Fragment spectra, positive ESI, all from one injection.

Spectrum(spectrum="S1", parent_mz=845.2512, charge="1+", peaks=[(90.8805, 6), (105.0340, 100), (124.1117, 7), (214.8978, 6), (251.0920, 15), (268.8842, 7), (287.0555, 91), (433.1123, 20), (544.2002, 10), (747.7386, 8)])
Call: Ion C40H45O20+, likely [M+H]+ of C40H44O20; structure open. Confidence 0.98. Retention 268 s.

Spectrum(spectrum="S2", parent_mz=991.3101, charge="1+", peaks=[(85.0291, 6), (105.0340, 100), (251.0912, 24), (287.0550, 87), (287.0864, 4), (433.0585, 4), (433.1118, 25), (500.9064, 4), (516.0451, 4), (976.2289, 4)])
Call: Main product ions: 287.0550 C15H11O6+, 251.0912 C13H15O5+, 105.0340 C7H5O+. Ion C46H55O24+, likely [M+H]+ of C46H54O24; structure open. Class: Flavonoids. Confidence 0.96. Retention 268 s.

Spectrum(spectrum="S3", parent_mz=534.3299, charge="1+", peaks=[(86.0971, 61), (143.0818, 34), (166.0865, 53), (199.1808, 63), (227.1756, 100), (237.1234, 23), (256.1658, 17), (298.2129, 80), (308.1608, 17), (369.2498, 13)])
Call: Fragments: 298.2129 C15H28N3O3+, 227.1756 C12H23N2O2+, 199.1808 C11H23N2O+, 166.0865 C9H12NO2+, 143.0818 C6H11N2O2+, 86.0971 C5H12N+. Ion C27H44N5O6+, likely [M+H]+ of C27H43N5O6; structure open. Confidence 1.00. Retention 275 s.
Candidates for C27H43N5O6 [M+H]+, with the chance of each: CC(C)CC(N)C(=O)NC(CC(C)C)C(=O)NC(C)C(=O)NC(C)C(=O)NC(Cc1ccccc1)C(=O)O (in silico) (8%) | CCC(C)C(N)C(=O)NC(CC(C)C)C(=O)NC(C)C(=O)NC(C)C(=O)NC(Cc1ccccc1)C(=O)O (in silico) (3%) | not listed (89%)

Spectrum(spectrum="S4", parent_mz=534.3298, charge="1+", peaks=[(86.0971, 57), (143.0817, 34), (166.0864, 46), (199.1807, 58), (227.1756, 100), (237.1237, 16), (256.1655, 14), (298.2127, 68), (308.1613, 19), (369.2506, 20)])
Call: Ion C27H44N5O6+, likely [M+H]+ of C27H43N5O6; structure open. Confidence 1.00. Retention 276 s.
Candidates for C27H43N5O6 [M+H]+, with the chance of each: CC(C)CC(N)C(=O)NC(CC(C)C)C(=O)NC(C)C(=O)NC(C)C(=O)NC(Cc1ccccc1)C(=O)O (in silico) (8%) | CCC(C)C(N)C(=O)NC(CC(C)C)C(=O)NC(C)C(=O)NC(C)C(=O)NC(Cc1ccccc1)C(=O)O (in silico) (3%) | not listed (89%)

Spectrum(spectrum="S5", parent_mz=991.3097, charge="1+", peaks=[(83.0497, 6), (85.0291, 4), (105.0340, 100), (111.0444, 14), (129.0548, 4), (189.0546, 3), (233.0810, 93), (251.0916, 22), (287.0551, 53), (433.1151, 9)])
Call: Composition C46H55O24+; not identified further. Class: Flavonoids. Confidence 1.00. Retention 277 s.

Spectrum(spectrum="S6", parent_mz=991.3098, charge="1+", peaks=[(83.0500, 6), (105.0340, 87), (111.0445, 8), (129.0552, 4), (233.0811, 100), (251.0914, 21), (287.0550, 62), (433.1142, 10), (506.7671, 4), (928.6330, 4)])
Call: Ion C46H55O24+, likely [M+H]+ of C46H54O24; structure open. Class: Flavonoids. Confidence 0.98. Retention 278 s.

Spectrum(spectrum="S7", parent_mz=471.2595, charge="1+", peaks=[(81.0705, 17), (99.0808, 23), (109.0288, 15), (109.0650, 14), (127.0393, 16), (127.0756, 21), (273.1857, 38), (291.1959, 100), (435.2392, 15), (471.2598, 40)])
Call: Composition C24H39O9+; not identified further. Confidence 0.97. Retention 278 s.

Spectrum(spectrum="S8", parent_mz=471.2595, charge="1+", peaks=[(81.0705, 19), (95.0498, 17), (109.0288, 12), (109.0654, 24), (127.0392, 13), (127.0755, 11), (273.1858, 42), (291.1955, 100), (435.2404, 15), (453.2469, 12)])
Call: Composition C24H39O9+; not identified further. Confidence 0.97. Retention 279 s.

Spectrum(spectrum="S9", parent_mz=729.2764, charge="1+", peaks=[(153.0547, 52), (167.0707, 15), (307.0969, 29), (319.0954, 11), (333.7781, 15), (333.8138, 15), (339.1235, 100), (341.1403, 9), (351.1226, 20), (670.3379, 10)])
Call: Fragment formulas: 351.1226 C21H19O5+, 341.1403 C20H21O5+, 339.1235 C20H19O5+, 307.0969 C19H15O4+, 167.0707 C9H11O3+, 153.0547 C8H9O3+. Composition C37H45O15+; not identified further. Confidence 0.92. Retention 280 s.

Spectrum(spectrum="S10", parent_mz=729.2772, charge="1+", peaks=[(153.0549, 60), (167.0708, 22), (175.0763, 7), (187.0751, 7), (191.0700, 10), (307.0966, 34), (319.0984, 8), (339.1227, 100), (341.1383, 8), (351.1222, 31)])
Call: Composition C37H45O15+; not identified further. Confidence 0.92. Retention 282 s.

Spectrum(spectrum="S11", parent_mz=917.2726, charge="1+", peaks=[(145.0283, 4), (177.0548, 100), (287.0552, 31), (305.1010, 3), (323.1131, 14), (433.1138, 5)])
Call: Composition C43H49O22+; not identified further. Class: Flavonoids. Confidence 1.00. Retention 283 s.

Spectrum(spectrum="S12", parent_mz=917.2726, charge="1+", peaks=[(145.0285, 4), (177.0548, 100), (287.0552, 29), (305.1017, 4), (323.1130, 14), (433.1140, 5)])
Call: Assigned ions: 323.1130 C16H19O7+, 287.0552 C15H11O6+, 177.0548 C10H9O3+. Composition C43H49O22+; not identified further. Class: Flavonoids. Confidence 1.00. Retention 283 s.

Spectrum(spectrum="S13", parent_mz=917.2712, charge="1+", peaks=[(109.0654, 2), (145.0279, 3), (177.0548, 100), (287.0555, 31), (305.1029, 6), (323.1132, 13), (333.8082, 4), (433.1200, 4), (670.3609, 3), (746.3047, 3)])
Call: Composition C43H49O22+; not identified further. Class: Flavonoids. Confidence 1.00. Retention 285 s.

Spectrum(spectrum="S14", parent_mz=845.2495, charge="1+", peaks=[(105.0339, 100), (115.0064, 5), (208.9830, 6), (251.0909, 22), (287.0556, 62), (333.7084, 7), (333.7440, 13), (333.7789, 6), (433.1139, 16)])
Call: Composition C40H45O20+; not identified further. Class: Flavonoids. Confidence 0.99. Retention 285 s.

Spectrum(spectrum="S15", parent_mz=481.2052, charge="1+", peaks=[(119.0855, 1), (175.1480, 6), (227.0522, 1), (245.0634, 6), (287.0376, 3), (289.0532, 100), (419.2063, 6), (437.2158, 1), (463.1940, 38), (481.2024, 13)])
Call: Fragment formulas: 463.1940 C22H32NaO9+, 289.0532 C9H14NaO9+, 245.0634 C8H14NaO7+. Ion C22H34NaO10+, likely [M+Na]+ of C22H34O10; structure open. Confidence 0.98. Retention 286 s.
Candidates for C22H34O10 [M+Na]+, with the chance of each: CC1=CC(O)CC(C)(C)C1C=CC(C)OC1OC(COC(=O)CC(=O)O)C(O)C(O)C1O (in silico) (10%) | CC1=C(C=CC(C)O)C(C)(C)CC(OC2OC(COC(=O)CC(=O)O)C(O)C(O)C2O)C1 (in silico) (4%) | not listed (86%)

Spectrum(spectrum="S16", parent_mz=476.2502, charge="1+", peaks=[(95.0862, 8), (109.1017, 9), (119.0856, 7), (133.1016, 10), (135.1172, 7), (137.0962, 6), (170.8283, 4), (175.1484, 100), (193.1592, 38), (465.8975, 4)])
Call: Ion C22H38NO10+, likely [M+NH4]+ of C22H34O10; structure open. Confidence 0.96. Retention 288 s.
Candidates for C22H34O10 [M+NH4]+, with the chance of each: CC1=CC(=O)CC(C)(C)C1CCC(C)OC1OC(COC(=O)CC(=O)O)C(O)C(O)C1O (26%) | not listed (74%)

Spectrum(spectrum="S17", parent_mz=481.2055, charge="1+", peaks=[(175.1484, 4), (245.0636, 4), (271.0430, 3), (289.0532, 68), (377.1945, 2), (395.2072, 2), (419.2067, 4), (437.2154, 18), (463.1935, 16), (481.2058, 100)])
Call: Ion C22H34NaO10+, likely [M+Na]+ of C22H34O10; structure open. Confidence 0.99. Retention 297 s.
Candidates for C22H34O10 [M+Na]+, with the chance of each: CC1=CC(O)CC(C)(C)C1C=CC(C)OC1OC(COC(=O)CC(=O)O)C(O)C(O)C1O (in silico) (10%) | CC1=C(C=CC(C)O)C(C)(C)CC(OC2OC(COC(=O)CC(=O)O)C(O)C(O)C2O)C1 (in silico) (4%) | not listed (86%)

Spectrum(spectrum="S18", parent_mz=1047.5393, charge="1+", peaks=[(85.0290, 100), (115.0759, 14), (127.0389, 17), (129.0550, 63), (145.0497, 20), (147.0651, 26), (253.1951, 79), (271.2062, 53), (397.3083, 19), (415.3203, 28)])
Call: Assigned ions: 253.1951 C19H25+, 129.0550 C6H9O3+, 85.0290 C4H5O2+. Composition C51H83O22+; not identified further. Confidence 1.00. Retention 298 s.

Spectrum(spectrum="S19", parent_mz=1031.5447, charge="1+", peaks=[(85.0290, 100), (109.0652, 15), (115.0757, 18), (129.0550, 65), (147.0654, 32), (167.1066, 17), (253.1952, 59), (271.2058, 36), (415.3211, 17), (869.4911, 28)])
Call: Fragments: 271.2058 C19H27O+, 253.1952 C19H25+, 129.0550 C6H9O3+, 85.0290 C4H5O2+. Composition C51H83O21+; not identified further. Class: Steroids and steroid derivatives. Confidence 1.00. Retention 300 s.
Candidates, with the chance of each: Protodioscin, CC(CCC1(O)OC2CC3C4CC=C5CC(OC6OC(CO)C(OC7OC(C)C(O)C(O)C7O)C(O)C6OC6OC(C)C(O)C(O)C6O)CCC5(C)C4CCC3(C)C2C1C)COC1OC(CO)C(O)C(O)C1O as [M+H-H2O]+ (29%) | Pseudoprotodioscin, CC1=C(CCC(C)COC2OC(CO)C(O)C(O)C2O)OC2CC3C4CC=C5CC(OC6OC(CO)C(OC7OC(C)C(O)C(O)C7O)C(O)C6OC6OC(C)C(O)C(O)C6O)CCC5(C)C4CCC3(C)C12 as [M+H]+ (6%) | CC(CCC1(O)OC2CC3C4CC=C5CC(OC6OC(CO)C(O)C(OC7OC(C)C(O)C(O)C7O)C6OC6OC(C)C(O)C(O)C6O)CCC5(C)C4CCC3(C)C2C1C)COC1OC(CO)C(O)C(O)C1O as [M+H-H2O]+ (4%) | not listed (61%)

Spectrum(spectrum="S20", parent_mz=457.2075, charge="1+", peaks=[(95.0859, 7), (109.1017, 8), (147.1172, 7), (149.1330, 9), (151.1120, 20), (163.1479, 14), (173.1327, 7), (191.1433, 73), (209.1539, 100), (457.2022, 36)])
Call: Peaks explained: 209.1539 C13H21O2+, 191.1433 C13H19O+, 151.1120 C10H15O+. Composition C22H33O10+; not identified further. Confidence 0.99. Retention 303 s.

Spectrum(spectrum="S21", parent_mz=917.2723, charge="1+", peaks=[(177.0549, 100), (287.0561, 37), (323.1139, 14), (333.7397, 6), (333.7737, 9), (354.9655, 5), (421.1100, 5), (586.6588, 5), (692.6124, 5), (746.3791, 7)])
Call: Fragments: 323.1139 C16H19O7+, 287.0561 C15H11O6+, 177.0549 C10H9O3+. Composition C43H49O22+; not identified further. Class: Flavonoids. Confidence 1.00. Retention 304 s.

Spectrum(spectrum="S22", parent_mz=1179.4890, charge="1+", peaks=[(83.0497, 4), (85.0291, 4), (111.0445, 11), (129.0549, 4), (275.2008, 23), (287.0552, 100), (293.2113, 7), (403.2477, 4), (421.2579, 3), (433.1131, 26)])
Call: No annotation. Retention 305 s.

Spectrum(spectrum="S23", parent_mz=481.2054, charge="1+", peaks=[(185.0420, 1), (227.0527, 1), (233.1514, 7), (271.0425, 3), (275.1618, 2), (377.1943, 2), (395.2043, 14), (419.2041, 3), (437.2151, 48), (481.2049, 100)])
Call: Ion C22H34NaO10+, likely [M+Na]+ of C22H34O10; structure open. Confidence 0.97. Retention 306 s.
Candidates for C22H34O10 [M+Na]+, with the chance of each: CC1=CC(=O)CC(C)(C)C1CCC(C)OC1OC(COC(=O)CC(=O)O)C(O)C(O)C1O (35%) | not listed (65%)

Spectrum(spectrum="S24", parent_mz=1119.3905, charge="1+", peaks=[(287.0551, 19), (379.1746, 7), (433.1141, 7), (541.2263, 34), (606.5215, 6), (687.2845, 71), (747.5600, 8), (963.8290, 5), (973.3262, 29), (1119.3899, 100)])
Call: Unknown. Retention 316 s.

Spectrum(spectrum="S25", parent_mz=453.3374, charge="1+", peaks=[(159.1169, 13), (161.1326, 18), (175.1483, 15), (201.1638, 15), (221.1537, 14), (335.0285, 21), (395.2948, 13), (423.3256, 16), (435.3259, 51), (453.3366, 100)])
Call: Assigned ions: 435.3259 C30H43O2+, 161.1326 C12H17+. Composition C30H45O3+; not identified further. Confidence 1.00. Retention 318 s.

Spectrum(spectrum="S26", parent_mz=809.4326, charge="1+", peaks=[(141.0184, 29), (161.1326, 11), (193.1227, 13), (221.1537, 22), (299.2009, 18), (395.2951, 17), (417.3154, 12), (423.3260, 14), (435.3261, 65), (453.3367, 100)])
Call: Peaks explained: 453.3367 C30H45O3+, 435.3261 C30H43O2+. Composition C42H65O15+; not identified further. Confidence 0.99. Retention 319 s.

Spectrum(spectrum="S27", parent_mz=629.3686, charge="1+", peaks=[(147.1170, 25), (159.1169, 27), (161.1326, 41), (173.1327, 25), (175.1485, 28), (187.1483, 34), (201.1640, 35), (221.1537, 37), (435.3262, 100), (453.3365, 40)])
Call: Fragment formulas: 453.3365 C30H45O3+, 435.3262 C30H43O2+, 221.1537 C14H21O2+, 201.1640 C15H21+, 187.1483 C14H19+, 161.1326 C12H17+. Composition C36H53O9+; not identified further. Confidence 0.95. Retention 319 s.

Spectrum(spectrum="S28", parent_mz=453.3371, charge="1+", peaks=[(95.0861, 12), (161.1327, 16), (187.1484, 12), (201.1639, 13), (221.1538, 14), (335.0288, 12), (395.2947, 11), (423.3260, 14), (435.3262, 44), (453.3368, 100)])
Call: Composition C30H45O3+; not identified further. Confidence 1.00. Retention 319 s.

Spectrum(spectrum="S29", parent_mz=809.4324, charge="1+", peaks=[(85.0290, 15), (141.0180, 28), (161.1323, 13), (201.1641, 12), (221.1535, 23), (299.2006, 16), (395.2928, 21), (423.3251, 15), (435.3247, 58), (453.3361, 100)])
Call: Composition C42H65O15+; not identified further. Confidence 0.99. Retention 321 s.

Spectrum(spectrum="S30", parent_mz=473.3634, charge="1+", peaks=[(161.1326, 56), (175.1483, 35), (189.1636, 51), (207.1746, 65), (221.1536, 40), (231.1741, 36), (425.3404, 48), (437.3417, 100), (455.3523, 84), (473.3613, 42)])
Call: Level 3: related to the [M+H-H2O]+ ion of Protopanaxatriol, CC(C)=CCCC(C)(O)C1CCC2(C)C1C(O)CC1C3(C)CCC(O)C(C)(C)C3C(O)CC12C, with +O -H2 (+13.9793 Da). Ion formula C30H49O4+. The scaffold is a hypothesis. Retention 324 s.

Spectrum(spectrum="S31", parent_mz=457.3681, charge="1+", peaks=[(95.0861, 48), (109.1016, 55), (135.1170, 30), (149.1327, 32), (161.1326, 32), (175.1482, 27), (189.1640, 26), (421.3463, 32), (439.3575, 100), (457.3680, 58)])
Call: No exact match. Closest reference: Panaxadiol, CC1(C)CCCC(C)(C2CCC3(C)C2C(O)CC2C4(C)CCC(O)C(C)(C)C4CCC23C)O1 ([M+H-H2O]+ 443.3884), shifted by +13.9793 (+O -H2). That gives C30H49O3+. The scaffold is a hypothesis. Retention 330 s.

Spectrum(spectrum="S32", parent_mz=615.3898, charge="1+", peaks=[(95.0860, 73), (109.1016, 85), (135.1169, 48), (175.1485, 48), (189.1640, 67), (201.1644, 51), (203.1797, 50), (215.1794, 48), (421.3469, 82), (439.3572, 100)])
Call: Level 3: related to the [M+H]+ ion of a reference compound, CC(=O)OCC1(C)C(OC(C)=O)CCC2(C)CC3CCC4C(=CC(=O)C5C(C)(C)C(OC(C)=O)CCC45C)CC3(C)CC21, with +O (+15.9949 Da). Ion C36H55O8+, neutral C36H54O8. Suggests an extra oxygen (hydroxylated or oxidized form). The scaffold is a hypothesis. Retention 330 s.

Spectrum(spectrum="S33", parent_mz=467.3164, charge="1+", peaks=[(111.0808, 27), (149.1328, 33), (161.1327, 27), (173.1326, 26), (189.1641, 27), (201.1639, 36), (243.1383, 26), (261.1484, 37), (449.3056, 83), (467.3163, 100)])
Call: Composition C30H43O4+; not identified further. Confidence 1.00. Retention 333 s.

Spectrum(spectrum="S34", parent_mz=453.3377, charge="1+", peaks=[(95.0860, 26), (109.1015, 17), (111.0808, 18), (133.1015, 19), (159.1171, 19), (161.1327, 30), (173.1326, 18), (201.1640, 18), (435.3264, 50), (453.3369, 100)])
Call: Peaks explained: 435.3264 C30H43O2+, 161.1327 C12H17+, 95.0860 C7H11+. Composition C30H45O3+; not identified further. Confidence 1.00. Retention 340 s.

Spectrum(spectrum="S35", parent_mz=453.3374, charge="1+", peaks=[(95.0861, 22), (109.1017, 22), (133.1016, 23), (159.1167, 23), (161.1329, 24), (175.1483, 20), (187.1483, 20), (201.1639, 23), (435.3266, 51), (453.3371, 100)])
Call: Composition C30H45O3+; not identified further. Confidence 1.00. Retention 341 s.

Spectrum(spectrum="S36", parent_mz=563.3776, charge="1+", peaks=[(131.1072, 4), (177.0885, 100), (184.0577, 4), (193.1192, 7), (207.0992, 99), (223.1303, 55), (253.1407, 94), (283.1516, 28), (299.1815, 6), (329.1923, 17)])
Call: Unknown. Retention 341 s.

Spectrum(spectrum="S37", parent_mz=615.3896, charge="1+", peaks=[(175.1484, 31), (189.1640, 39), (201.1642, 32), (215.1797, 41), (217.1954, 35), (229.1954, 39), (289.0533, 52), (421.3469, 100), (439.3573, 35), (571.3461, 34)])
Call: Fragments: 421.3469 C30H45O+, 229.1954 C17H25+, 215.1797 C16H23+, 189.1640 C14H21+. Composition C36H55O8+; not identified further. Confidence 1.00. Retention 347 s.

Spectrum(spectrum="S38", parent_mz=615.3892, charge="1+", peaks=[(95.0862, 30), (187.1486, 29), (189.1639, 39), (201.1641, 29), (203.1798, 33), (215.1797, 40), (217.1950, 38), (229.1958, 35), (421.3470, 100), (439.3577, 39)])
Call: Fragments: 421.3470 C30H45O+, 215.1797 C16H23+. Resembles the [M+H]+ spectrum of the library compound (CC(=O)OCC1(C)C(OC(C)=O)CCC2(C)CC3CCC4=C(CC(=O)C5C4(C)CCC(OC(C)=O)C5(C)C)CC3(C)CC21, m/z 599.3942); the precursor differs by +O. That gives C36H54O8 ([M+H]+). Reads as an extra oxygen (hydroxylated or oxidized form). Treat the relationship as a lead only. Retention 348 s.

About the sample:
Organism: Melilotus officinalis
Acquired on: Orbitrap Fusion
Run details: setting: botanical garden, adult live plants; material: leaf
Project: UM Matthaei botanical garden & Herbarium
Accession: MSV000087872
